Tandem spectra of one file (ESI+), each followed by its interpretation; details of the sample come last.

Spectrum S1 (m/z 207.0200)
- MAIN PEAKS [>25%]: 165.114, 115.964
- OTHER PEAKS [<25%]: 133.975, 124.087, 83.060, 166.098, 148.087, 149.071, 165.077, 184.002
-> Unknown. RT 406 s.

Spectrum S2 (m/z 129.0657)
- MAIN PEAKS [>25%]: 87.055 [C3H7N2O+]
- OTHER PEAKS [<25%]: 85.040 [C3H5N2O+], 84.081, 88.076, 70.029 [C3H4NO+], 60.045 [C2H6NO+], 87.019 [C2H3N2O2+], 129.066 [precursor], 70.065 [C4H8N+], 86.060
-> Composition C5H9N2O2+; not identified further. Confidence 1.00. RT 407 s.

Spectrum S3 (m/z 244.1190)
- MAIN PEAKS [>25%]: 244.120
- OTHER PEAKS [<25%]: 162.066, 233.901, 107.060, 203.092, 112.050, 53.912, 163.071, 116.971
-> No confident match or formula. RT 409 s.

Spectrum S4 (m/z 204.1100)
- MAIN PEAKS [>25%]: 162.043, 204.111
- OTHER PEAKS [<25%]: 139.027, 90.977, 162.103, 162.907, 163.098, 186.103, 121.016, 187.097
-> Unknown. RT 418 s.

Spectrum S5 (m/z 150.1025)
- MAIN PEAKS [>25%]: 150.102 [precursor], 109.076 [C6H9N2+]
- OTHER PEAKS [<25%]: 110.084, 133.076 [C8H9N2+], 68.050 [C4H6N+], 89.060, 110.060, 134.071 [C7H8N3+], 108.055 [C5H6N3+], 123.091 [C7H11N2+]
-> Composition C8H12N3+; not identified further. Confidence 1.00. RT 418 s.

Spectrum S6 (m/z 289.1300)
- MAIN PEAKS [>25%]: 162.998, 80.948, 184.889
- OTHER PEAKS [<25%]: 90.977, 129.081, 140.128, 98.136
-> No annotation. RT 420 s.

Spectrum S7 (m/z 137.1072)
- MAIN PEAKS [>25%]: 137.107 [precursor]
- OTHER PEAKS [<25%]: 109.076 [C6H9N2+], 95.060 [C5H7N2+], 96.081 [C6H10N+], 111.055, 97.076 [C5H9N2+], 119.060, 121.076 [C7H9N2+], 56.050 [C3H6N+], 96.068
-> Composition C8H13N2+; not identified further. Confidence 1.00. RT 421 s.

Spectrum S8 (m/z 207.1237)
- MAIN PEAKS [>25%]: 165.114 [C8H13N4+], 207.124 [precursor], 166.098 [C8H12N3O+], 124.087 [C6H10N3+]
- OTHER PEAKS [<25%]: 148.087 [C8H10N3+], 80.948, 115.964, 83.060 [C4H7N2+], 190.097 [C10H12N3O+], 149.071 [C8H9N2O+]
-> Composition C10H15N4O+; not identified further. Confidence 1.00. RT 427 s.

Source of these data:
Source given for the study: environmental samples
Acquired on: Q Exactive
Study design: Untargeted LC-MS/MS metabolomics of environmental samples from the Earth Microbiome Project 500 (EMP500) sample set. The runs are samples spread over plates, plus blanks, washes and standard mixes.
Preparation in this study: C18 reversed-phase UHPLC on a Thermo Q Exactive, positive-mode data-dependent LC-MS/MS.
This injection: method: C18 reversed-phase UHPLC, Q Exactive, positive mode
Dataset: EMP 500 Metabolomics
Repository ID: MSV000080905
